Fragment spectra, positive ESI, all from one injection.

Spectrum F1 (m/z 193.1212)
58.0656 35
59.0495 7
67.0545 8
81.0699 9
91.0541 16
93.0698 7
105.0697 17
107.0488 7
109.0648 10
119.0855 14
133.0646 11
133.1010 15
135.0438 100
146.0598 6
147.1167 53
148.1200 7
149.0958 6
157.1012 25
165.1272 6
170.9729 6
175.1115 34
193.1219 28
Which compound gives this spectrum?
Ion formula C12H17O2+; adduct and structure open. tR 169 s.
Annotated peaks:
  m/z 59.0495 C3H7O+
  m/z 67.0545 C5H7+
  m/z 81.0699 C6H9+
  m/z 91.0541 C7H7+
  m/z 93.0698 C7H9+
  m/z 105.0697 C8H9+ loss of C4H8O2
  m/z 107.0488 C7H7O+ loss of C5H10O
  m/z 109.0648 C7H9O+ loss of C5H8O
  m/z 119.0855 C9H11+ loss of C3H6O2
  m/z 133.0646 C9H9O+ loss of C3H8O
  m/z 133.1010 C10H13+ loss of C2H4O2
  m/z 135.0438 C8H7O2+ loss of C4H10
  m/z 147.1167 C11H15+ loss of CH2O2
  m/z 149.0958 C10H13O+ loss of C2H4O
  m/z 157.1012 C12H13+ loss of 2 H2O
  m/z 165.1272 C11H17O+ loss of CO
  m/z 175.1115 C12H15O+ loss of H2O
  m/z 193.1219 precursor

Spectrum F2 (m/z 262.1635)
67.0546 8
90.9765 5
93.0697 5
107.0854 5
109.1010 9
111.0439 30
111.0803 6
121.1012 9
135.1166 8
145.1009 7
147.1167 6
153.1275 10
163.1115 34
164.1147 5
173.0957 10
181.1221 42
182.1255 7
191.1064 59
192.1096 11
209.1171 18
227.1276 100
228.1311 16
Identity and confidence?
Ion C12H24NO5+, likely [M+NH4]+ of C12H20O5; structure open. tR 180 s.
Annotated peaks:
  m/z 67.0546 C5H7+
  m/z 93.0697 C7H9+
  m/z 107.0854 C8H11+
  m/z 109.1010 C8H13+
  m/z 111.0439 C6H7O2+
  m/z 111.0803 C7H11O+
  m/z 121.1012 C9H13+
  m/z 135.1166 C10H15+
  m/z 145.1009 C11H13+
  m/z 147.1167 C11H15+
  m/z 153.1275 C10H17O+
  m/z 163.1115 C11H15O+ loss of CH9NO4
  m/z 173.0957 C12H13O+ loss of H11NO4
  m/z 181.1221 C11H17O2+ loss of CH7NO3
  m/z 191.1064 C12H15O2+ loss of H9NO3
  m/z 209.1171 C12H17O3+ loss of 2 H2O + NH3
  m/z 227.1276 C12H19O4+ loss of H2O + NH3
Ranked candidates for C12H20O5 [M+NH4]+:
  30% 4-Oxododecanedioic acid, O=C(O)CCCCCCCC(=O)CCC(=O)O
  4% 6-Oxododecanedioic acid, O=C(O)CCCCCC(=O)CCCCC(=O)O
  66% other

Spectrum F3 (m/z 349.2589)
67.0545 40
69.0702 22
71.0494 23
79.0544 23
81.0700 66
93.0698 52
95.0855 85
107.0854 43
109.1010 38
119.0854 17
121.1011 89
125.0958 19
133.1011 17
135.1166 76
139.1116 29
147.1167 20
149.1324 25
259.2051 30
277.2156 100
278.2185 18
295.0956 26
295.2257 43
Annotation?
Ion C18H37O6+, likely [M+H]+ of C18H36O6; structure open. Likely class: Fatty Acyls. tR 182 s.
Annotated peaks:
  m/z 67.0545 C5H7+
  m/z 69.0702 C5H9+
  m/z 71.0494 C4H7O+
  m/z 79.0544 C6H7+
  m/z 81.0700 C6H9+
  m/z 93.0698 C7H9+
  m/z 95.0855 C7H11+
  m/z 107.0854 C8H11+
  m/z 109.1010 C8H13+
  m/z 119.0854 C9H11+
  m/z 121.1011 C9H13+
  m/z 125.0958 C8H13O+
  m/z 133.1011 C10H13+
  m/z 135.1166 C10H15+
  m/z 139.1116 C9H15O+
  m/z 147.1167 C11H15+
  m/z 149.1324 C11H17+
  m/z 259.2051 C18H27O+ loss of H10O5
  m/z 277.2156 C18H29O2+ loss of H8O4
  m/z 295.2257 C18H31O3+ loss of 3 H2O
Ranked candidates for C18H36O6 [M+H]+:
  19% 9,10,12,13-Tetrahydroxyoctadecanoic acid, CCCCCC(O)C(O)CC(O)C(O)CCCCCCCC(=O)O
  5% O=C(O)CCCCCCCC(O)CCC(O)C(O)CCCCCO (in silico)
  76% other

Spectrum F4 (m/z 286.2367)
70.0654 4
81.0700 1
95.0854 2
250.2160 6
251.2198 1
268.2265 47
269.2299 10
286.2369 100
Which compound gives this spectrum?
Ion C16H32NO3+, likely [M+H]+ of C16H31NO3; structure open. tR 170 s.
Annotated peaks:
  m/z 70.0654 C4H8N+
  m/z 95.0854 C7H11+
  m/z 250.2160 C16H28NO+ loss of 2 H2O
  m/z 268.2265 C16H30NO2+ loss of H2O
  m/z 286.2369 precursor
Ranked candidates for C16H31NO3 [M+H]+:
  14% CC1NC(CCCCCCCCCC(=O)O)CCC1O (in silico)
  86% other

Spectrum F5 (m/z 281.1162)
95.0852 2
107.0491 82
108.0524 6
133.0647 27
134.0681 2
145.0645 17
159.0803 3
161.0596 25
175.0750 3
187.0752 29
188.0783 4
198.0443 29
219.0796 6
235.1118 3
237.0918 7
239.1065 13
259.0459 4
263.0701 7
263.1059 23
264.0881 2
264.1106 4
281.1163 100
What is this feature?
Ion formula C18H17O3+; adduct and structure open. tR 164 s.
Annotated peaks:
  m/z 107.0491 C7H7O+
  m/z 133.0647 C9H9O+
  m/z 145.0645 C10H9O+
  m/z 161.0596 C10H9O2+
  m/z 187.0752 C12H11O2+ loss of C6H6O
  m/z 219.0796 C16H11O+ loss of C2H6O2
  m/z 235.1118 C17H15O+ loss of CH2O2
  m/z 237.0918 C16H13O2+ loss of C2H4O
  m/z 239.1065 C16H15O2+ loss of C2H2O
  m/z 263.1059 C18H15O2+ loss of H2O
  m/z 281.1163 precursor

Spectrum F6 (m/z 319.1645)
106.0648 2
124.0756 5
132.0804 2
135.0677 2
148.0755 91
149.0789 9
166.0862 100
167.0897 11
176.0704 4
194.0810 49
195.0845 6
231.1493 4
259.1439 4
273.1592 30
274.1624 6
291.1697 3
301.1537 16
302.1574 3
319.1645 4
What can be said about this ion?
Ion C17H23N2O4+, likely [M+H]+ of C17H22N2O4; structure open. tR 178 s.
Annotated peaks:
  m/z 124.0756 C7H10NO+
  m/z 148.0755 C9H10NO+
  m/z 166.0862 C9H12NO2+
  m/z 194.0810 C10H12NO3+
  m/z 273.1592 C16H21N2O2+ loss of CH2O2
  m/z 301.1537 C17H21N2O3+ loss of H2O
  m/z 319.1645 precursor

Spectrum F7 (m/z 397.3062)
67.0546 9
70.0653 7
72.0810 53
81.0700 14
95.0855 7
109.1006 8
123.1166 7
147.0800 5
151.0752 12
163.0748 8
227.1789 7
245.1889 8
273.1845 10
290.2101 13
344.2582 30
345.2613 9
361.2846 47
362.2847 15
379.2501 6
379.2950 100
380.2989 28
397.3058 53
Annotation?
Ion C22H41N2O4+, likely [M+H]+ of C22H40N2O4; structure open. tR 179 s.
Annotated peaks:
  m/z 67.0546 C5H7+
  m/z 70.0653 C4H8N+
  m/z 72.0810 C4H10N+
  m/z 81.0700 C6H9+
  m/z 95.0855 C7H11+
  m/z 109.1006 C8H13+
  m/z 123.1166 C9H15+
  m/z 147.0800 C10H11O+
  m/z 151.0752 C9H11O2+
  m/z 163.0748 C10H11O2+
  m/z 344.2582 C22H34NO2+ loss of 2 H2O + NH3
  m/z 361.2846 C22H37N2O2+ loss of 2 H2O
  m/z 379.2950 C22H39N2O3+ loss of H2O
  m/z 397.3058 precursor

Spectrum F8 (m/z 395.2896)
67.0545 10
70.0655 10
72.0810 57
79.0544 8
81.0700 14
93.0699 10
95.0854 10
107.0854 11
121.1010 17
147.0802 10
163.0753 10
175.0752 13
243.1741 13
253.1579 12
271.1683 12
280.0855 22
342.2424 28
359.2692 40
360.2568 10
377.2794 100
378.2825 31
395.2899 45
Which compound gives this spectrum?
Ion C22H39N2O4+, likely [M+H]+ of C22H38N2O4; structure open. tR 174 s.
Annotated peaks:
  m/z 67.0545 C5H7+
  m/z 70.0655 C4H8N+
  m/z 72.0810 C4H10N+
  m/z 79.0544 C6H7+
  m/z 81.0700 C6H9+
  m/z 93.0699 C7H9+
  m/z 95.0854 C7H11+
  m/z 107.0854 C8H11+
  m/z 121.1010 C9H13+
  m/z 147.0802 C10H11O+
  m/z 163.0753 C10H11O2+
  m/z 175.0752 C11H11O2+
  m/z 342.2424 C22H32NO2+ loss of 2 H2O + NH3
  m/z 359.2692 C22H35N2O2+ loss of 2 H2O
  m/z 377.2794 C22H37N2O3+ loss of H2O
  m/z 395.2899 precursor

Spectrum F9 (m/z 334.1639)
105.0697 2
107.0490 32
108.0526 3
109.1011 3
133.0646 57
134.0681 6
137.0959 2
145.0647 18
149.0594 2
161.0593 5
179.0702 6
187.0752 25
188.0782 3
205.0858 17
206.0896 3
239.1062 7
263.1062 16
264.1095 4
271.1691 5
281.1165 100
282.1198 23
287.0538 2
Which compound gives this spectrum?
Ion C18H24NO5+, likely [M+NH4]+ of C18H20O5; structure open. tR 164 s.
Annotated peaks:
  m/z 107.0490 C7H7O+
  m/z 133.0646 C9H9O+
  m/z 145.0647 C10H9O+
  m/z 161.0593 C10H9O2+
  m/z 179.0702 C10H11O3+
  m/z 187.0752 C12H11O2+
  m/z 205.0858 C12H13O3+
  m/z 239.1062 C16H15O2+ loss of C2H9NO3
  m/z 263.1062 C18H15O2+ loss of H9NO3
  m/z 281.1165 C18H17O3+ loss of 2 H2O + NH3

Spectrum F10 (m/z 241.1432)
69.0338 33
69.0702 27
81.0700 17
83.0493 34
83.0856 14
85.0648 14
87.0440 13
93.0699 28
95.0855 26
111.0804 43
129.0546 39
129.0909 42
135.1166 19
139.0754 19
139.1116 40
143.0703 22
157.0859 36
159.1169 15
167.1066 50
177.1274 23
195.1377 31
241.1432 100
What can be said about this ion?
Ion C13H21O4+, likely [M+H]+ of C13H20O4; structure open. tR 157 s.
Annotated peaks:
  m/z 69.0338 C4H5O+
  m/z 69.0702 C5H9+
  m/z 81.0700 C6H9+
  m/z 83.0493 C5H7O+
  m/z 83.0856 C6H11+
  m/z 85.0648 C5H9O+
  m/z 87.0440 C4H7O2+
  m/z 93.0699 C7H9+
  m/z 95.0855 C7H11+
  m/z 111.0804 C7H11O+
  m/z 129.0546 C6H9O3+
  m/z 129.0909 C7H13O2+
  m/z 135.1166 C10H15+
  m/z 139.0754 C8H11O2+
  m/z 139.1116 C9H15O+
  m/z 143.0703 C7H11O3+ loss of C6H10O
  m/z 157.0859 C8H13O3+ loss of C5H8O
  m/z 159.1169 C12H15+ loss of CH6O4
  m/z 167.1066 C10H15O2+ loss of C3H6O2
  m/z 177.1274 C12H17O+ loss of CH2O2 + H2O
  m/z 195.1377 C12H19O2+ loss of CH2O2
  m/z 241.1432 precursor

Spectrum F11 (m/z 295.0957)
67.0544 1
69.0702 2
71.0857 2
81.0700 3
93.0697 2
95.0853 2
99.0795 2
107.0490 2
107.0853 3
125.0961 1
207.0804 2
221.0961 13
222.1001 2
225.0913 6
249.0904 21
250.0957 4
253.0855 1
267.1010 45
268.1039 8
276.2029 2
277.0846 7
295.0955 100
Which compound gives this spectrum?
Ion formula C18H15O4+; adduct and structure open. tR 172 s.
Annotated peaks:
  m/z 81.0700 C6H9+
  m/z 93.0697 C7H9+
  m/z 107.0490 C7H7O+
  m/z 207.0804 C15H11O+ loss of C3H4O3
  m/z 221.0961 C16H13O+ loss of C2H2O3
  m/z 225.0913 C15H13O2+ loss of C3H2O2
  m/z 249.0904 C17H13O2+ loss of CH2O2
  m/z 267.1010 C17H15O3+ loss of CO
  m/z 277.0846 C18H13O3+ loss of H2O
  m/z 295.0955 precursor

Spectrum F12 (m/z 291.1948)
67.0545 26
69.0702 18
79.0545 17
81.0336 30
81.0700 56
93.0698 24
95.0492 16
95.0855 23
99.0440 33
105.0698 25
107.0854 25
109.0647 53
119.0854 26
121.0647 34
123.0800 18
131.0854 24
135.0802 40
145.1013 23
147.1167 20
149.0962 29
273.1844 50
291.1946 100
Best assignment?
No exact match. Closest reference: FA 18:3;O2 ([M+H-H2O]+ 293.2111), shifted by -2.0157 (-H2). 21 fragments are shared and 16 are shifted. Ion formula C18H27O3+. The scaffold is a hypothesis. tR 176 s.
Annotated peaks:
  m/z 67.0545 C5H7+
  m/z 69.0702 C5H9+
  m/z 79.0545 C6H7+
  m/z 81.0336 C5H5O+
  m/z 81.0700 C6H9+
  m/z 93.0698 C7H9+
  m/z 95.0492 C6H7O+
  m/z 95.0855 C7H11+
  m/z 105.0698 C8H9+
  m/z 107.0854 C8H11+
  m/z 109.0647 C7H9O+
  m/z 119.0854 C9H11+
  m/z 121.0647 C8H9O+
  m/z 123.0800 C8H11O+
  m/z 131.0854 C10H11+
  m/z 135.0802 C9H11O+
  m/z 145.1013 C11H13+
  m/z 147.1167 C11H15+
  m/z 149.0962 C10H13O+
  m/z 273.1844 C18H25O2+ loss of H2O
  m/z 291.1946 precursor

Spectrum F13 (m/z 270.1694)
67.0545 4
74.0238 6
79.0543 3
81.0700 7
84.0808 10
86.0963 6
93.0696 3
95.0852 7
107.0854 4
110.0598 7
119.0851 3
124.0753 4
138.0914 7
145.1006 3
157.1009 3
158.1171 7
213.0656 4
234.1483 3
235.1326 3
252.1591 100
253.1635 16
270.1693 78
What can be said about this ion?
Ion formula C14H24NO4+; adduct and structure open. tR 158 s.
Annotated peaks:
  m/z 74.0238 C2H4NO2+
  m/z 81.0700 C6H9+
  m/z 84.0808 C5H10N+
  m/z 86.0963 C5H12N+
  m/z 95.0852 C7H11+
  m/z 110.0598 C6H8NO+
  m/z 138.0914 C8H12NO+
  m/z 158.1171 C8H16NO2+
  m/z 252.1591 C14H22NO3+ loss of H2O
  m/z 270.1693 precursor

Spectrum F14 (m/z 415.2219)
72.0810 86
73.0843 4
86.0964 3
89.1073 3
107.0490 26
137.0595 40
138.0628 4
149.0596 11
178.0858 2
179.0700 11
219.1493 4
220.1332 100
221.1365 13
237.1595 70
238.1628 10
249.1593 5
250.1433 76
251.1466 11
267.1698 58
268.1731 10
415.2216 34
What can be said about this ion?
Ion C23H31N2O5+, likely [M+H]+ of C23H30N2O5; structure open. Likely class: Phenols. tR 167 s.
Annotated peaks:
  m/z 72.0810 C4H10N+
  m/z 107.0490 C7H7O+
  m/z 137.0595 C8H9O2+
  m/z 149.0596 C9H9O2+
  m/z 179.0700 C10H11O3+
  m/z 219.1493 C13H19N2O+
  m/z 220.1332 C13H18NO2+
  m/z 237.1595 C13H21N2O2+
  m/z 249.1593 C14H21N2O2+
  m/z 250.1433 C14H20NO3+
  m/z 267.1698 C14H23N2O3+
  m/z 415.2216 precursor
Ranked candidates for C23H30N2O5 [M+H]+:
  21% COc1cc(CCC(=O)NCCCCNC(=O)CCc2ccc(O)cc2)ccc1O (in silico)
  79% other

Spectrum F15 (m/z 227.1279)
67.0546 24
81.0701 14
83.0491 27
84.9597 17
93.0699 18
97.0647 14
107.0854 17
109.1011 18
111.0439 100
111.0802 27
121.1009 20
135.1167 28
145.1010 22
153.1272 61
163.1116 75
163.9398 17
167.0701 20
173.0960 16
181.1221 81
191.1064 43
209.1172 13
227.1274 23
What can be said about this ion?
Ion formula C12H19O4+; adduct and structure open. May be an in-source fragment. tR 179 s.
Annotated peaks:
  m/z 67.0546 C5H7+
  m/z 81.0701 C6H9+
  m/z 83.0491 C5H7O+
  m/z 93.0699 C7H9+
  m/z 97.0647 C6H9O+
  m/z 107.0854 C8H11+
  m/z 109.1011 C8H13+
  m/z 111.0439 C6H7O2+
  m/z 111.0802 C7H11O+
  m/z 121.1009 C9H13+
  m/z 135.1167 C10H15+ loss of C2H4O4
  m/z 145.1010 C11H13+ loss of CH6O4
  m/z 153.1272 C10H17O+ loss of C2H2O3
  m/z 163.1116 C11H15O+ loss of CH2O2 + H2O
  m/z 167.0701 C9H11O3+ loss of C3H8O
  m/z 173.0960 C12H13O+ loss of 3 H2O
  m/z 181.1221 C11H17O2+ loss of CH2O2
  m/z 191.1064 C12H15O2+ loss of 2 H2O
  m/z 209.1172 C12H17O3+ loss of H2O
  m/z 227.1274 precursor

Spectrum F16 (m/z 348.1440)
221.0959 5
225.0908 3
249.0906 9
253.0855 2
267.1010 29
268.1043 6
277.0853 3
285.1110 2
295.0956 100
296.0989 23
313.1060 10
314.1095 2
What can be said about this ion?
Ion C18H22NO6+, likely [M+NH4]+ of C18H18O6; structure open. tR 172 s.
Annotated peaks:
  m/z 221.0959 C16H13O+
  m/z 249.0906 C17H13O2+ loss of CH9NO4
  m/z 267.1010 C17H15O3+ loss of CH7NO3
  m/z 295.0956 C18H15O4+ loss of 2 H2O + NH3
  m/z 313.1060 C18H17O5+ loss of H2O + NH3

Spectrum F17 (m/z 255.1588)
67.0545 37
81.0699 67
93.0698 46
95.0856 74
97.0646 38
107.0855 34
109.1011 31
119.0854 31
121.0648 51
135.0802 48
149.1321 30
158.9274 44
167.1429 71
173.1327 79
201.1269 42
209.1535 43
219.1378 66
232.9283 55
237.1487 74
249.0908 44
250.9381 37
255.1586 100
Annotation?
Formula only (level 4): ion C14H23O4+; adduct uncertain. tR 163 s.
Annotated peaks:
  m/z 67.0545 C5H7+
  m/z 81.0699 C6H9+
  m/z 93.0698 C7H9+
  m/z 95.0856 C7H11+
  m/z 97.0646 C6H9O+
  m/z 107.0855 C8H11+
  m/z 109.1011 C8H13+
  m/z 119.0854 C9H11+
  m/z 121.0648 C8H9O+
  m/z 135.0802 C9H11O+
  m/z 149.1321 C11H17+
  m/z 167.1429 C11H19O+ loss of C3H4O3
  m/z 173.1327 C13H17+ loss of CH6O4
  m/z 201.1269 C14H17O+ loss of 3 H2O
  m/z 209.1535 C13H21O2+ loss of CH2O2
  m/z 219.1378 C14H19O2+ loss of 2 H2O
  m/z 237.1487 C14H21O3+ loss of H2O
  m/z 255.1586 precursor

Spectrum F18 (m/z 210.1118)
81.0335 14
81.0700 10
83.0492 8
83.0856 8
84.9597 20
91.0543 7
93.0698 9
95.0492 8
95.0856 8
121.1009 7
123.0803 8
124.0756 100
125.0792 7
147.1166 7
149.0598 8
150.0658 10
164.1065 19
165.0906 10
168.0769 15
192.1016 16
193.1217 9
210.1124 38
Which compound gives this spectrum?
Ion formula C11H16NO3+; adduct and structure open. tR 159 s.
Annotated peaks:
  m/z 81.0335 C5H5O+
  m/z 81.0700 C6H9+
  m/z 83.0492 C5H7O+
  m/z 83.0856 C6H11+
  m/z 91.0543 C7H7+
  m/z 93.0698 C7H9+
  m/z 95.0492 C6H7O+
  m/z 95.0856 C7H11+
  m/z 121.1009 C9H13+ loss of C2H3NO3
  m/z 123.0803 C8H11O+ loss of C3H5NO2
  m/z 124.0756 C7H10NO+ loss of C4H6O2
  m/z 149.0598 C9H9O2+ loss of C2H7NO
  m/z 164.1065 C10H14NO+ loss of CH2O2
  m/z 165.0906 C10H13O2+ loss of CH3NO
  m/z 168.0769 C9H12O3+•
  m/z 192.1016 C11H14NO2+ loss of H2O
  m/z 210.1124 precursor

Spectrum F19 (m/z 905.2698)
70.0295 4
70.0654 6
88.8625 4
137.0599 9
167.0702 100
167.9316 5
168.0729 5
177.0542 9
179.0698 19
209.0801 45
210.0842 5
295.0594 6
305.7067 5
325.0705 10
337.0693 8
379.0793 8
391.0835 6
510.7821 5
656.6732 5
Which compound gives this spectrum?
Unassigned. tR 158 s.

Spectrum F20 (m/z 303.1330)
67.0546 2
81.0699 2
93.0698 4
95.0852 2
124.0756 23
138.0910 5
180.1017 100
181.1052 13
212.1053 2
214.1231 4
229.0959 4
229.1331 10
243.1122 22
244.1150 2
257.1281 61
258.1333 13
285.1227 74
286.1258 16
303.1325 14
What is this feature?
Ion C16H19N2O4+, likely [M+H]+ of C16H18N2O4; structure open. tR 183 s.
Annotated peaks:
  m/z 124.0756 C7H10NO+
  m/z 138.0910 C8H12NO+
  m/z 180.1017 C10H14NO2+
  m/z 229.0959 C13H13N2O2+ loss of C3H6O2
  m/z 229.1331 C14H17N2O+ loss of C2H2O3
  m/z 243.1122 C14H15N2O2+ loss of C2H4O2
  m/z 257.1281 C15H17N2O2+ loss of CH2O2
  m/z 285.1227 C16H17N2O3+ loss of H2O
  m/z 303.1325 precursor
Ranked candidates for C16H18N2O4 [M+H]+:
  17% C=CC1=C(C)C(=CC2=C(C)C(CCC(=O)O)C(=O)N2)NC1=O
  83% other

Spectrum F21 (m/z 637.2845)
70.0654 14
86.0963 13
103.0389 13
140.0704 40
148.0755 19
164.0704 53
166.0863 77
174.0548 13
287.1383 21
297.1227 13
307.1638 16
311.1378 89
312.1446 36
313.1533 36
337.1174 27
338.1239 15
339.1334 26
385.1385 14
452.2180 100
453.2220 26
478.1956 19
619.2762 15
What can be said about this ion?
Ion C33H41N4O9+, likely [M+H]+ of C33H40N4O9; structure open. tR 157 s.
Annotated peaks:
  m/z 70.0654 C4H8N+
  m/z 86.0963 C5H12N+
  m/z 103.0389 C4H7O3+
  m/z 140.0704 C7H10NO2+
  m/z 148.0755 C9H10NO+
  m/z 164.0704 C9H10NO2+
  m/z 166.0863 C9H12NO2+
  m/z 174.0548 C10H8NO2+
  m/z 287.1383 C16H19N2O3+
  m/z 297.1227 C17H17N2O3+
  m/z 307.1638 C16H23N2O4+
  m/z 311.1378 C18H19N2O3+
  m/z 312.1446 C15H22NO6+
  m/z 313.1533 C18H21N2O3+
  m/z 337.1174 C19H17N2O4+
  m/z 338.1239 C16H20NO7+
  m/z 339.1334 C19H19N2O4+
  m/z 385.1385 C20H21N2O6+
  m/z 452.2180 C25H30N3O5+
  m/z 478.1956 C26H28N3O6+
  m/z 619.2762 C33H39N4O8+ loss of H2O
Ranked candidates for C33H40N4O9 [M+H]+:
  6% CC1=C(CCC(=O)O)C(=Cc2[nH]c(CC3NC(=O)C(C(O)CO)=C3C)c(C)c2CCC(=O)O)N=C1C=C1NC(=O)C(C)=C1CCO (in silico)
  4% Cc1c(C=O)[nH]c(Cc2[nH]c3c(c2C)C(=O)C(C(=O)O)C3c2[nH]c(CC3NC(=O)C(CO)C3C)c(C)c2CCC(=O)O)c1CCO (in silico)
  90% other

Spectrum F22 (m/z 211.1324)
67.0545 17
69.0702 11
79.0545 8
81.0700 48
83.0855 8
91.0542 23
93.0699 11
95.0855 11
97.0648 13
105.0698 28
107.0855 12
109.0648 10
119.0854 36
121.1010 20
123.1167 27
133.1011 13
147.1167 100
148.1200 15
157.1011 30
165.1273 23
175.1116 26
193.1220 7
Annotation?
Ion formula C12H19O3+; adduct and structure open. tR 169 s.
Annotated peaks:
  m/z 67.0545 C5H7+
  m/z 69.0702 C5H9+
  m/z 79.0545 C6H7+
  m/z 81.0700 C6H9+
  m/z 83.0855 C6H11+
  m/z 91.0542 C7H7+
  m/z 93.0699 C7H9+
  m/z 95.0855 C7H11+
  m/z 97.0648 C6H9O+
  m/z 105.0698 C8H9+
  m/z 107.0855 C8H11+
  m/z 109.0648 C7H9O+
  m/z 119.0854 C9H11+ loss of C3H8O3
  m/z 121.1010 C9H13+ loss of C3H6O3
  m/z 123.1167 C9H15+ loss of C3H4O3
  m/z 133.1011 C10H13+ loss of C2H6O3
  m/z 147.1167 C11H15+ loss of CH2O2 + H2O
  m/z 157.1011 C12H13+ loss of 3 H2O
  m/z 165.1273 C11H17O+ loss of CH2O2
  m/z 175.1116 C12H15O+ loss of 2 H2O
  m/z 193.1220 C12H17O2+ loss of H2O

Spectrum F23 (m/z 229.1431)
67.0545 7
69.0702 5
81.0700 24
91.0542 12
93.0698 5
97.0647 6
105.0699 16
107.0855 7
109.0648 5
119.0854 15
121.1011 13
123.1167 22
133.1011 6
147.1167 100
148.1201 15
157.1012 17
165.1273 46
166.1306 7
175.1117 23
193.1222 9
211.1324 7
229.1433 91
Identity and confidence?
[M+H]+ of C12H20O4. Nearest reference: FA 12:2;O2; the fit is partial. Belongs to fatty acid. tR 168 s.
Annotated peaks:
  m/z 67.0545 C5H7+
  m/z 69.0702 C5H9+
  m/z 81.0700 C6H9+
  m/z 91.0542 C7H7+
  m/z 93.0698 C7H9+
  m/z 97.0647 C6H9O+
  m/z 105.0699 C8H9+
  m/z 107.0855 C8H11+
  m/z 109.0648 C7H9O+
  m/z 119.0854 C9H11+
  m/z 121.1011 C9H13+
  m/z 123.1167 C9H15+
  m/z 133.1011 C10H13+ loss of C2H8O4
  m/z 147.1167 C11H15+ loss of CH6O4
  m/z 157.1012 C12H13+ loss of H8O4
  m/z 165.1273 C11H17O+ loss of CH2O2 + H2O
  m/z 175.1117 C12H15O+ loss of 3 H2O
  m/z 193.1222 C12H17O2+ loss of 2 H2O
  m/z 229.1433 precursor

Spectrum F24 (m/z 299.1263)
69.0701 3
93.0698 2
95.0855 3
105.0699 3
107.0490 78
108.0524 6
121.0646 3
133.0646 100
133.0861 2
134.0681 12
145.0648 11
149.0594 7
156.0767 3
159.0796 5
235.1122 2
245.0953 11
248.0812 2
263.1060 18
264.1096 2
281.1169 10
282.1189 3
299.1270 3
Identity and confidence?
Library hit: Enterolactone; C18H18O4; [M+H]+; O=C1OCC(Cc2cccc(O)c2)C1Cc1cccc(O)c1. Class: Furanoid lignans. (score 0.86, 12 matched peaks). tR 183 s.
Annotated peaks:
  m/z 105.0699 C8H9+
  m/z 107.0490 C7H7O+ (piece *Cc1cccc(O)c1)
  m/z 121.0646 C8H9O+
  m/z 133.0646 C9H9O+
  m/z 145.0648 C10H9O+
  m/z 149.0594 C9H9O2+
  m/z 159.0796 C11H11O+
  m/z 235.1122 C17H15O+ loss of CH2O2 + H2O
  m/z 245.0953 C18H13O+ loss of 3 H2O
  m/z 263.1060 C18H15O2+ loss of 2 H2O
  m/z 281.1169 C18H17O3+ loss of H2O
  m/z 299.1270 precursor

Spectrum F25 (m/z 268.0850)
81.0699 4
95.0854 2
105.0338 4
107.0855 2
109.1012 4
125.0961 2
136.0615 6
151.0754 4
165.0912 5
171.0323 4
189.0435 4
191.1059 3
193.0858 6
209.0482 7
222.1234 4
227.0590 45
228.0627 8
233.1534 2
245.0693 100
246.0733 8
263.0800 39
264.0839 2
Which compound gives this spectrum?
No confident match or formula. tR 165 s.

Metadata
Sample origin: Mus musculus
Instrument: Q Exactive
This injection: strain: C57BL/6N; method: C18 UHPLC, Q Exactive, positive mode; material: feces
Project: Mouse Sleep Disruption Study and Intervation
